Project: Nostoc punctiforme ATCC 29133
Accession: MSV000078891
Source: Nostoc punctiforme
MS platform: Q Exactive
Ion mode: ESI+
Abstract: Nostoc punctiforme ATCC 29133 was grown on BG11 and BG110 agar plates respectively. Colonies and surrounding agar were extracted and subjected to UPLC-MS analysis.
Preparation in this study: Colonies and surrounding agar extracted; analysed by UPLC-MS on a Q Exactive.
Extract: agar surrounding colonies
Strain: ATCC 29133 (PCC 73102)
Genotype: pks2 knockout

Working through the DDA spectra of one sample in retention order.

{"spectrum": 1, "precMz": 975.3766, "z": "1+", "retentionTimeS": 432, "mz_array": [92.0465,126.0544,138.0542,145.0488,168.0647,186.0757,204.0859,222.0952,248.1011,276.1062,305.1325,326.0754,417.0668,458.4368], "intensity_array": [270,74,327,99,204,334,1000,57,46,211,48,281,57,48], "assignment": ["","","C5H6N4O+•","","C6H8N4O2+•","C8H12NO4+","","","","C9H16N4O6+•","","","",""]}
ID: Level 3: C38H62N4O25 | [M+H]+ | opyranose or isomer | CC(=O)NC1C(OC2C(CO)OC(OC3C(CO)OC(OC4C(CO)OC(O)C(NC(C)=O)C4OC(C)C(=O)O)C(NC(C)=O)C3O)C(NC(C)=O)C2OC(C)C(=O)O)OC(CO)C(O)C1O. Compound class: Organooxygen compounds.

{"spectrum": 2, "precMz": 522.3528, "z": "1+", "retentionTimeS": 891, "mz_array": [86.0967,104.1070,183.0522,184.0726,185.0764,247.0475,416.2294,416.7307,435.2036,436.2073,481.2087,482.2180,504.3423,522.3581], "intensity_array": [39,395,35,1000,53,59,57,34,177,44,65,34,41,65], "assignment": ["","C5H14NO+","","C9H12O4+•","","","","","","","","","","C26H53NO7P+ (precursor)"]}
ID: [M+H]+ of LPC 18:1, C26H52NO7P (rule-based lipid annotation).

{"spectrum": 3, "precMz": 522.3529, "z": "1+", "retentionTimeS": 923, "mz_array": [86.0967,104.1070,184.0727,185.0762,504.3427,522.3538], "intensity_array": [39,551,1000,54,70,116], "assignment": ["","C5H14NO+","C9H12O4+•","","","C26H53NO7P+ (precursor)"]}
ID: Level 3: LPC 18:1 | C26H52NO7P | [M+H]+. Double-bond position and branching are not determined.

{"spectrum": 4, "precMz": 577.4642, "z": "1+", "retentionTimeS": 978, "mz_array": [57.0705,69.0703,71.0496,71.0860,81.0702,83.0858,95.0857,97.1013,109.1011,111.1167,123.1166,125.1322,137.1320,379.3916], "intensity_array": [211,243,173,206,375,567,426,1000,401,670,334,358,218,465], "assignment": ["","","","","","","C7H11+","C7H13+","C8H13+","C8H15+","C9H15+","C9H17+","C10H17+",""]}
ID: [M+H]+ of C32H64O8; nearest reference C(CCCCCCCCCCCCCCCCC(O)CCOC1OC(CO)C(O)C(O)C1O)CCCCC(C)O, or a close isomer. The spectrum does not place double bonds or branches.

{"spectrum": 5, "precMz": 600.4700, "z": "1+", "retentionTimeS": 1207, "mz_array": [57.0705,71.0860,73.0653,85.1014,87.0444,89.0599,107.9667,109.1011,117.0907,133.0855,177.1114,226.9502,243.9404,598.4364], "intensity_array": [189,250,70,190,63,1000,79,74,109,656,225,75,89,67], "assignment": ["C4H9+","C5H11+","C4H9O+","C6H13+","C4H7O2+","C4H9O2+","","","C6H13O2+","C6H13O3+","","","",""]}
ID: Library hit: Polidocanol; C30H62O10; [M+NH4]+; CCCCCCCCCCCCOCCOCCOCCOCCOCCOCCOCCOCCOCCO. The spectrum does not place double bonds or branches.
